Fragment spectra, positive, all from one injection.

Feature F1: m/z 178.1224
strong (>30%): 178.1221 [C11H16NO+ (precursor)]
medium (5-30%): 91.0532 [C7H7+] 98.0323 119.0491 [C8H7O+] 128.9507 159.0046
ID: The ion is C11H16NO+. (p = 1.00). Retention 5.0 min.

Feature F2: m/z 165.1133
strong (>30%): 124.0865 [C6H10N3+] 165.1114 [C8H13N4+ (precursor)]
medium (5-30%): 80.9475 83.0605 [C4H7N2+] 125.0885
ID: The ion is C8H13N4+. (p = 0.99). Retention 6.8 min.

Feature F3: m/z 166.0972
strong (>30%): 124.0857 [C6H10N3+] 166.0963 [C8H12N3O+ (precursor)]
medium (5-30%): 107.0598 [C6H7N2+] 125.0727
weak (<5%): 121.0269 126.0710 148.0874 [C8H10N3+] 149.0871 150.0677
ID: Likely formula C8H11N3O ([M+H]+, ion C8H12N3O+). (p = 0.96). Retention 7.4 min.

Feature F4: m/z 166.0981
strong (>30%): 124.0861 [C6H10N3+] 166.0967 [C8H12N3O+ (precursor)]
medium (5-30%): 84.0432 [C4H6NO+] 125.0709 [C6H9N2O+] 151.0105
weak (<5%): 84.0599 126.0859 142.9668 147.0911 149.0677
ID: Likely formula C8H11N3O ([M+H]+, ion C8H12N3O+). (p = 0.96). Retention 8.4 min.
Ranked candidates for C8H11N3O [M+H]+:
  CC(=O)Nc1cnc(C)nc1C (in silico) (0.07)
  N-(2,5-dimethylpyrimidin-4-yl)acetamide, CC(=O)Nc1nc(C)ncc1C (in silico) (0.07)
  N-(4,6-dimethylpyrimidin-2-yl)acetamide, CC(=O)Nc1nc(C)cc(C)n1 (0.06)
  1-(4,6-dimethyl-1,3,5-triazin-2-yl)propan-2-one, CC(=O)Cc1nc(C)nc(C)n1 (0.06)
  N-(2,6-dimethylpyrimidin-4-yl)acetamide, CC(=O)Nc1cc(C)nc(C)n1 (in silico) (0.03)
  not listed (0.71)

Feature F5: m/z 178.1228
strong (>30%): 178.1220 [C11H16NO+ (precursor)]
medium (5-30%): 91.0513 119.0497 [C8H7O+]
weak (<5%): 110.0594 [C6H8NO+] 120.0492 133.0757 135.0906 136.0871 [C9H12O+•] 159.9653 162.0996
ID: The ion is C11H16NO+. (p = 0.98). Retention 9.8 min.

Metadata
Mass spectrometer: maXis
Study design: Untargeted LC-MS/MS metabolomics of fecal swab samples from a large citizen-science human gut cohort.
Run type: blank
Title: AmericanGut3K dataset
